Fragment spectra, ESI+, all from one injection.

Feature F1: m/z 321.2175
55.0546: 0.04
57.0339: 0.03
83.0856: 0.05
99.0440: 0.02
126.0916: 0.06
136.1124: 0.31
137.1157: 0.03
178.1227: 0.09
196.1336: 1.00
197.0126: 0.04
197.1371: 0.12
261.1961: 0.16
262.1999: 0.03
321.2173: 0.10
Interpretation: Ion formula probably C18H29N2O3+. RT 3.8 min.
Assigned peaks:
- 83.0856: C6H11+
- 126.0916: C7H12NO+
- 136.1124: C9H14N+
- 178.1227: C11H16NO+
- 196.1336: C11H18NO2+
- 261.1961: C16H25N2O+
- 321.2173: C18H29N2O3+ precursor

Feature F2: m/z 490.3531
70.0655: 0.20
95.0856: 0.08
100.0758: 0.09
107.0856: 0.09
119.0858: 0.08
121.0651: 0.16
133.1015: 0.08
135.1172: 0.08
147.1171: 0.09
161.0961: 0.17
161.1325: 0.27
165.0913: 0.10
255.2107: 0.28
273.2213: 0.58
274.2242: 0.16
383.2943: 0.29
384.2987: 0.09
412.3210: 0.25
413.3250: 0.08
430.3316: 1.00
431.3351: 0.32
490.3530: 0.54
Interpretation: C29H48NO5+; most likely C29H47NO5 as [M+H]+. No structure assigned. Likely class: Steroids and steroid derivatives. RT 3.7 min.
Structure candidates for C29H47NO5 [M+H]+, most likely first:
- CC(=O)OC1CC(CO)CNC12OC1CC3C4CCC5CC(O)CCC5(C)C4CCC3(C)C1C2C (in silico) (15%)
- CC(=O)OC1CCC2(C)C(CCC3C2CCC2(C)C3CC3OC4(NCC(CO)CC4O)C(C)C32)C1 (in silico) (3%)
- none of these (82%)
Assigned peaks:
- 70.0655: C4H8N+
- 95.0856: C7H11+
- 100.0758: C5H10NO+
- 107.0856: C8H11+
- 119.0858: C9H11+
- 121.0651: C8H9O+
- 133.1015: C10H13+
- 135.1172: C10H15+
- 147.1171: C11H15+
- 161.0961: C11H13O+
- 161.1325: C12H17+
- 165.0913: C10H13O2+
- 255.2107: C19H27+
- 273.2213: C19H29O+
- 383.2943: C26H39O2+
- 412.3210: C27H42NO2+
- 430.3316: C27H44NO3+
- 490.3530: C29H48NO5+ precursor

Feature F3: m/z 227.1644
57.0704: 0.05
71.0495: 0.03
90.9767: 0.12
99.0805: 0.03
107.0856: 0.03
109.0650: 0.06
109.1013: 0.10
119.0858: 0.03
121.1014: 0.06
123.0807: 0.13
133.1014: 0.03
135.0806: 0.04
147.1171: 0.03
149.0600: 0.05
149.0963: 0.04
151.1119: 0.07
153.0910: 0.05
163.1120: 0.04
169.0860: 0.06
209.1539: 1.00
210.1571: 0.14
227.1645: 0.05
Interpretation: Ion formula C13H23O3+; adduct and structure open. RT 3.8 min.
Assigned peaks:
- 57.0704: C4H9+
- 109.0650: C7H9O+
- 109.1013: C8H13+
- 121.1014: C9H13+
- 123.0807: C8H11O+
- 149.0963: C10H13O+
- 151.1119: C10H15O+
- 153.0910: C9H13O2+
- 169.0860: C9H13O3+
- 209.1539: C13H21O2+
- 227.1645: C13H23O3+ precursor

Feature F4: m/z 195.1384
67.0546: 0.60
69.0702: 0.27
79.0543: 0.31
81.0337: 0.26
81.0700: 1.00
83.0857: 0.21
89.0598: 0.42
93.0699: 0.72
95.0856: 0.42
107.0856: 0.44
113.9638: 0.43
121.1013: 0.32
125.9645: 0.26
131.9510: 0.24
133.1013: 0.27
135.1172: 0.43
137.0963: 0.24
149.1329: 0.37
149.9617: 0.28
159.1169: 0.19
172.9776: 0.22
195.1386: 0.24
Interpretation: Ion formula C12H19O2+; adduct and structure open. RT 4.1 min.
Assigned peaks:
- 67.0546: C5H7+
- 69.0702: C5H9+
- 79.0543: C6H7+
- 81.0337: C5H5O+
- 81.0700: C6H9+
- 83.0857: C6H11+
- 93.0699: C7H9+
- 95.0856: C7H11+
- 107.0856: C8H11+
- 121.1013: C9H13+
- 133.1013: C10H13+
- 135.1172: C10H15+
- 137.0963: C9H13O+
- 149.1329: C11H17+
- 159.1169: C12H15+
- 195.1386: C12H19O2+ precursor

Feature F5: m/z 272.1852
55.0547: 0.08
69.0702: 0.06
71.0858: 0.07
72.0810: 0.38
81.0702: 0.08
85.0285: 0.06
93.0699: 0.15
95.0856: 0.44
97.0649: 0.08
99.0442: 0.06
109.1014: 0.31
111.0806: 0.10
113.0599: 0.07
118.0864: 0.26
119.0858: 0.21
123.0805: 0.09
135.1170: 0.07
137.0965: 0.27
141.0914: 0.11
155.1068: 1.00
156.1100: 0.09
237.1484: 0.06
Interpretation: C14H26NO4+; most likely C14H25NO4 as [M+H]+. No structure assigned. Likely class: Carboxylic acids and derivatives. RT 3.9 min.
Assigned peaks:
- 55.0547: C4H7+
- 69.0702: C5H9+
- 71.0858: C5H11+
- 72.0810: C4H10N+
- 81.0702: C6H9+
- 85.0285: C4H5O2+
- 93.0699: C7H9+
- 95.0856: C7H11+
- 97.0649: C6H9O+
- 99.0442: C5H7O2+
- 109.1014: C8H13+
- 111.0806: C7H11O+
- 113.0599: C6H9O2+
- 118.0864: C5H12NO2+
- 119.0858: C9H11+
- 123.0805: C8H11O+
- 135.1170: C10H15+
- 137.0965: C9H13O+
- 141.0914: C8H13O2+
- 155.1068: C9H15O2+
- 237.1484: C14H21O3+

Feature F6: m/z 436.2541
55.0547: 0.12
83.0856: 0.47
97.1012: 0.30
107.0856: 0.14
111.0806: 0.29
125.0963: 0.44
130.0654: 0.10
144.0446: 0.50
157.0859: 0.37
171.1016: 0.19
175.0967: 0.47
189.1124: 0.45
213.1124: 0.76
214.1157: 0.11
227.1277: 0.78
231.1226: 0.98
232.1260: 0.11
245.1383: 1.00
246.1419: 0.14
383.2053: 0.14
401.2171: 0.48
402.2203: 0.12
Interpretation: Ion formula C20H38NO9+; adduct and structure open. Likely class: Glycerolipids. RT 3.8 min.
Assigned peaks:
- 55.0547: C4H7+
- 83.0856: C6H11+
- 97.1012: C7H13+
- 107.0856: C8H11+
- 111.0806: C7H11O+
- 125.0963: C8H13O+
- 157.0859: C8H13O3+
- 171.1016: C9H15O3+
- 175.0967: C8H15O4+
- 189.1124: C9H17O4+
- 213.1124: C11H17O4+
- 227.1277: C12H19O4+
- 231.1226: C11H19O5+
- 245.1383: C12H21O5+
- 401.2171: C20H33O8+

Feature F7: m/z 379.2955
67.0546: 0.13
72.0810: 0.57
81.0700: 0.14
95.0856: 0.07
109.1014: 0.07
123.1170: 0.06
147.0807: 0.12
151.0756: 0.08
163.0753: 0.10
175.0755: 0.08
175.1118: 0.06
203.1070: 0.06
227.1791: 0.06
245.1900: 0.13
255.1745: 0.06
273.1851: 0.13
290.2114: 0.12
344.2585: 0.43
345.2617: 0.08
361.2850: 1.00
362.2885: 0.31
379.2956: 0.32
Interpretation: C22H39N2O3+; most likely C22H38N2O3 as [M+H]+. No structure assigned. RT 3.9 min.
Assigned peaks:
- 67.0546: C5H7+
- 72.0810: C4H10N+
- 81.0700: C6H9+
- 95.0856: C7H11+
- 109.1014: C8H13+
- 123.1170: C9H15+
- 147.0807: C10H11O+
- 151.0756: C9H11O2+
- 163.0753: C10H11O2+
- 175.0755: C11H11O2+
- 175.1118: C12H15O+
- 203.1070: C13H15O2+
- 245.1900: C17H25O+
- 290.2114: C18H28NO2+
- 344.2585: C22H34NO2+
- 361.2850: C22H37N2O2+
- 379.2956: C22H39N2O3+ precursor

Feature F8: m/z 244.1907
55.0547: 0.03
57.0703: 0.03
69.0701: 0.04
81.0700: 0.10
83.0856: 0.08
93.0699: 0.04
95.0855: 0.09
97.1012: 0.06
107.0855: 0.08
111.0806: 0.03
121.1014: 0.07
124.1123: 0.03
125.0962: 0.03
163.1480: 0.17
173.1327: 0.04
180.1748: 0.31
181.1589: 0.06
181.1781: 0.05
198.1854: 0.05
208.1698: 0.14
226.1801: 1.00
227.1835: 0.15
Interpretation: C13H26NO3+; most likely C13H25NO3 as [M+H]+. No structure assigned. Likely class: Fatty Acyls. RT 3.8 min.
Structure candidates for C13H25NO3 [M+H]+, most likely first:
- 13-amino-13-oxotridecanoic acid, NC(=O)CCCCCCCCCCCC(=O)O (in silico) (21%)
- none of these (79%)
Assigned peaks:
- 81.0700: C6H9+
- 83.0856: C6H11+
- 95.0855: C7H11+
- 97.1012: C7H13+
- 107.0855: C8H11+
- 121.1014: C9H13+
- 163.1480: C12H19+
- 180.1748: C12H22N+
- 181.1589: C12H21O+
- 198.1854: C12H24NO+
- 208.1698: C13H22NO+
- 226.1801: C13H24NO2+

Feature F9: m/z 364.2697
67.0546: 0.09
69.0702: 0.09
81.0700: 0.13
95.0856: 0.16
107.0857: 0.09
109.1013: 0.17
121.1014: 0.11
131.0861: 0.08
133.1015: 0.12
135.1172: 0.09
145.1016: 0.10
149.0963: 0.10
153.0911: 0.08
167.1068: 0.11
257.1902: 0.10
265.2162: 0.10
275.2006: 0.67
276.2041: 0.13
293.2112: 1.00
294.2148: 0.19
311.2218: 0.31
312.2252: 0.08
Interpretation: C18H38NO6+; most likely C18H34O6 as [M+NH4]+. No structure assigned. RT 3.8 min.
Structure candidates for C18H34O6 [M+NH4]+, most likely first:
- Phloionic acid, O=C(O)CCCCCCCC(O)C(O)CCCCCCCC(=O)O (30%)
- none of these (70%)
Assigned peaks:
- 67.0546: C5H7+
- 69.0702: C5H9+
- 81.0700: C6H9+
- 95.0856: C7H11+
- 107.0857: C8H11+
- 109.1013: C8H13+
- 121.1014: C9H13+
- 131.0861: C10H11+
- 133.1015: C10H13+
- 135.1172: C10H15+
- 145.1016: C11H13+
- 149.0963: C10H13O+
- 153.0911: C9H13O2+
- 167.1068: C10H15O2+
- 265.2162: C17H29O2+
- 275.2006: C18H27O2+
- 293.2112: C18H29O3+
- 311.2218: C18H31O4+

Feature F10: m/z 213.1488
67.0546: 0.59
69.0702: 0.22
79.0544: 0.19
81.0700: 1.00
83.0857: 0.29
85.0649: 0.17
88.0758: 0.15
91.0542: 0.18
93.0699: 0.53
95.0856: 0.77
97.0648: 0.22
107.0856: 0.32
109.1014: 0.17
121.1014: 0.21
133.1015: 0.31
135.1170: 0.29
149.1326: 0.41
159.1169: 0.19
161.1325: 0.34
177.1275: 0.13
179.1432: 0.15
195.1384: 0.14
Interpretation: Ion formula C12H21O3+; adduct and structure open. RT 3.8 min.
Assigned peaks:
- 67.0546: C5H7+
- 69.0702: C5H9+
- 79.0544: C6H7+
- 81.0700: C6H9+
- 83.0857: C6H11+
- 85.0649: C5H9O+
- 91.0542: C7H7+
- 93.0699: C7H9+
- 95.0856: C7H11+
- 97.0648: C6H9O+
- 107.0856: C8H11+
- 109.1014: C8H13+
- 121.1014: C9H13+
- 133.1015: C10H13+
- 135.1170: C10H15+
- 149.1326: C11H17+
- 159.1169: C12H15+
- 177.1275: C12H17O+
- 195.1384: C12H19O2+

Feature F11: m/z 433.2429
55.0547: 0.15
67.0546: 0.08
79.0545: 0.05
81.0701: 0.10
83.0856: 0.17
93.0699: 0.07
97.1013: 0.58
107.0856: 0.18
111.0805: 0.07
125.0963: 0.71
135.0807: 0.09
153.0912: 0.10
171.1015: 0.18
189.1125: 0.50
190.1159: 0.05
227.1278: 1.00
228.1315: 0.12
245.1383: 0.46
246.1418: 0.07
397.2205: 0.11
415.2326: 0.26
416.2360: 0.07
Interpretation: Ion formula probably C21H37O9+. RT 4.0 min.
Assigned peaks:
- 55.0547: C4H7+
- 67.0546: C5H7+
- 79.0545: C6H7+
- 81.0701: C6H9+
- 83.0856: C6H11+
- 93.0699: C7H9+
- 97.1013: C7H13+
- 107.0856: C8H11+
- 111.0805: C7H11O+
- 125.0963: C8H13O+
- 135.0807: C9H11O+
- 153.0912: C9H13O2+
- 171.1015: C9H15O3+
- 189.1125: C9H17O4+
- 227.1278: C12H19O4+
- 245.1383: C12H21O5+
- 415.2326: C21H35O8+

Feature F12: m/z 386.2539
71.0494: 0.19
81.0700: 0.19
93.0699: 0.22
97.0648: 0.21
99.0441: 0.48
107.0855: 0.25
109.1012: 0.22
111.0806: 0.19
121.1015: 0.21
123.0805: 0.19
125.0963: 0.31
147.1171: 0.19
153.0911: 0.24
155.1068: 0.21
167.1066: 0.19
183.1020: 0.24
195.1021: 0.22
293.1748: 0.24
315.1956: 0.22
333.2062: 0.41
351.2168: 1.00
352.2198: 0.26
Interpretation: C20H36NO6+; most likely C20H32O6 as [M+NH4]+. No structure assigned. RT 3.8 min.
Assigned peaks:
- 71.0494: C4H7O+
- 81.0700: C6H9+
- 93.0699: C7H9+
- 97.0648: C6H9O+
- 99.0441: C5H7O2+
- 107.0855: C8H11+
- 109.1012: C8H13+
- 111.0806: C7H11O+
- 121.1015: C9H13+
- 123.0805: C8H11O+
- 125.0963: C8H13O+
- 147.1171: C11H15+
- 153.0911: C9H13O2+
- 155.1068: C9H15O2+
- 167.1066: C10H15O2+
- 183.1020: C10H15O3+
- 195.1021: C11H15O3+
- 293.1748: C17H25O4+
- 315.1956: C20H27O3+
- 333.2062: C20H29O4+
- 351.2168: C20H31O5+

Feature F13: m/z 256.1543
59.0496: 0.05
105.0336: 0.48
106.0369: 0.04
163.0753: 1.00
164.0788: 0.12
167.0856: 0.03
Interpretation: Ion formula C13H22NO4+; adduct and structure open. Likely class: Benzene and substituted derivatives. RT 3.8 min.
Assigned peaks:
- 59.0496: C3H7O+
- 105.0336: C7H5O+
- 163.0753: C10H11O2+

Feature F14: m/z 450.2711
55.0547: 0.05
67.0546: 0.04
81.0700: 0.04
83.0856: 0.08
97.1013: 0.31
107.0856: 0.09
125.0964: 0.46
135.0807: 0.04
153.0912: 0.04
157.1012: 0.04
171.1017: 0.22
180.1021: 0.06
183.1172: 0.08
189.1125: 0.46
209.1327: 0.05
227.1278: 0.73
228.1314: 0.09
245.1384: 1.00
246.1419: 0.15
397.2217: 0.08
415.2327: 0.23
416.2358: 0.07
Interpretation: Ion formula probably C21H40NO9+. RT 4.0 min.
Assigned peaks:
- 55.0547: C4H7+
- 67.0546: C5H7+
- 83.0856: C6H11+
- 97.1013: C7H13+
- 107.0856: C8H11+
- 125.0964: C8H13O+
- 135.0807: C9H11O+
- 153.0912: C9H13O2+
- 171.1017: C9H15O3+
- 180.1021: C10H14NO2+
- 183.1172: C14H15+
- 189.1125: C9H17O4+
- 209.1327: C16H17+
- 227.1278: C12H19O4+
- 245.1384: C12H21O5+
- 397.2217: C21H33O7+
- 415.2327: C21H35O8+

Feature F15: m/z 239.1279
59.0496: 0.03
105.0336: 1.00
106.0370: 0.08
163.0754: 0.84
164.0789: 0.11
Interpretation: C13H19O4+; most likely C13H18O4 as [M+H]+. No structure assigned. Likely class: Benzene and substituted derivatives. RT 3.7 min.
Structure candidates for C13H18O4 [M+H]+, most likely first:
- 1-(2-hydroxypropoxy)propan-2-yl benzoate, CC(O)COCC(C)OC(=O)c1ccccc1 (30%)
- 3-(3-hydroxypropoxy)propyl benzoate, O=C(OCCCOCCCO)c1ccccc1 (12%)
- 2-(2-hydroxypropoxy)propyl benzoate, CC(O)COC(C)COC(=O)c1ccccc1 (6%)
- 1-(1-hydroxypropan-2-yloxy)propan-2-yl benzoate, CC(CO)OCC(C)OC(=O)c1ccccc1 (6%)
- 2-(1-hydroxypropan-2-yloxy)propyl benzoate, CC(CO)OC(C)COC(=O)c1ccccc1 (3%)
- none of these (43%)
Assigned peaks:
- 105.0336: C7H5O+
- 163.0754: C10H11O2+

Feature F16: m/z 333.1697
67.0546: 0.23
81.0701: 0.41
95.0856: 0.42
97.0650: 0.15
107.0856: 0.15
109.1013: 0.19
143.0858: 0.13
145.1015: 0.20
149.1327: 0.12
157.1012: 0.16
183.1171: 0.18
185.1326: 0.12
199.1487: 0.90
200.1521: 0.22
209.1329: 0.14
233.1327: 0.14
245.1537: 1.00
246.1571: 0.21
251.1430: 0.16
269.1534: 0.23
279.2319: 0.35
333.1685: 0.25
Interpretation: Ion formula C19H25O5+; adduct and structure open. RT 4.0 min.
Assigned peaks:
- 67.0546: C5H7+
- 81.0701: C6H9+
- 95.0856: C7H11+
- 97.0650: C6H9O+
- 107.0856: C8H11+
- 109.1013: C8H13+
- 143.0858: C11H11+
- 145.1015: C11H13+
- 149.1327: C11H17+
- 157.1012: C12H13+
- 183.1171: C14H15+
- 185.1326: C14H17+
- 199.1487: C15H19+
- 209.1329: C16H17+
- 233.1327: C18H17+
- 245.1537: C16H21O2+
- 251.1430: C18H19O+
- 269.1534: C18H21O2+
- 333.1685: C19H25O5+ precursor

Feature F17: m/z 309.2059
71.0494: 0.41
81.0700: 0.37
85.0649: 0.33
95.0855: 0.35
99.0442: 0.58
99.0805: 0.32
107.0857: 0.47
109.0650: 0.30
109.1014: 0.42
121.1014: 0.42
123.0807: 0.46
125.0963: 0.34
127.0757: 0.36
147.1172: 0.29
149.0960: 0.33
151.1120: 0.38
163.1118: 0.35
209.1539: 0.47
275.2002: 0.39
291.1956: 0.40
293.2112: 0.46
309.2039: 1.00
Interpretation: Unknown. RT 3.8 min.

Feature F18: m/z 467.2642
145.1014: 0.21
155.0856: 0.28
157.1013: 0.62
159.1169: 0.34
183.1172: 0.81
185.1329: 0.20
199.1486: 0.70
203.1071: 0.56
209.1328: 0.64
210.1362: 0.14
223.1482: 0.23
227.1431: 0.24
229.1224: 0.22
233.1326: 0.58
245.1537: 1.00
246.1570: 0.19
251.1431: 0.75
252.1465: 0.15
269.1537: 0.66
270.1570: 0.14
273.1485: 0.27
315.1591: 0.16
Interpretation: C25H39O8+; most likely C25H38O8 as [M+H]+. No structure assigned. RT 4.0 min.
Assigned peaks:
- 145.1014: C11H13+
- 155.0856: C12H11+
- 157.1013: C12H13+
- 159.1169: C12H15+
- 183.1172: C14H15+
- 185.1329: C14H17+
- 199.1486: C15H19+
- 203.1071: C13H15O2+
- 209.1328: C16H17+
- 223.1482: C17H19+
- 227.1431: C16H19O+
- 229.1224: C15H17O2+
- 233.1326: C18H17+
- 245.1537: C16H21O2+
- 251.1431: C18H19O+
- 273.1485: C17H21O3+

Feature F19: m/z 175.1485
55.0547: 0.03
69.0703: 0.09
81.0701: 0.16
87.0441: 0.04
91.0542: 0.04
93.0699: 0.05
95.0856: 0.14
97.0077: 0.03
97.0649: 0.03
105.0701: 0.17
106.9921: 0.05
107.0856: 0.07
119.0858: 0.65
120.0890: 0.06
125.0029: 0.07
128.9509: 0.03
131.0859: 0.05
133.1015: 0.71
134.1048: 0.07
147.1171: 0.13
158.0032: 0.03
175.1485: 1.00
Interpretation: Ion formula C13H19+; adduct and structure open. RT 3.7 min.
Structure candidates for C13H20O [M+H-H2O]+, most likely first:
- 2,5,5-trimethyl-1,3,6,7-tetrahydronaphthalen-2-ol, CC1(O)CC=C2C(=CCCC2(C)C)C1 (12%)
- CC1=CC2=CC(O)CC(C)(C)C2CC1 (in silico) (3%)
- none of these (85%)
Assigned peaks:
- 55.0547: C4H7+
- 69.0703: C5H9+
- 81.0701: C6H9+
- 91.0542: C7H7+
- 93.0699: C7H9+
- 95.0856: C7H11+
- 105.0701: C8H9+
- 107.0856: C8H11+
- 119.0858: C9H11+
- 131.0859: C10H11+
- 133.1015: C10H13+
- 147.1171: C11H15+
- 175.1485: C13H19+ precursor

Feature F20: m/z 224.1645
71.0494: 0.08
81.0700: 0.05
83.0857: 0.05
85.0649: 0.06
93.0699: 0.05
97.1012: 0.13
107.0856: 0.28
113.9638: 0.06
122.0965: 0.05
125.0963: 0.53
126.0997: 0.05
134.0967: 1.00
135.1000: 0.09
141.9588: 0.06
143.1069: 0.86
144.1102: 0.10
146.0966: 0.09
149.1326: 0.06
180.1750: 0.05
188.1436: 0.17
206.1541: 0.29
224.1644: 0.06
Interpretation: Ion formula C13H22NO2+; adduct and structure open. RT 3.9 min.
Assigned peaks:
- 71.0494: C4H7O+
- 81.0700: C6H9+
- 83.0857: C6H11+
- 85.0649: C5H9O+
- 93.0699: C7H9+
- 97.1012: C7H13+
- 107.0856: C8H11+
- 122.0965: C8H12N+
- 125.0963: C8H13O+
- 134.0967: C9H12N+
- 143.1069: C8H15O2+
- 146.0966: C10H12N+
- 149.1326: C11H17+
- 180.1750: C12H22N+
- 188.1436: C13H18N+
- 206.1541: C13H20NO+
- 224.1644: C13H22NO2+ precursor

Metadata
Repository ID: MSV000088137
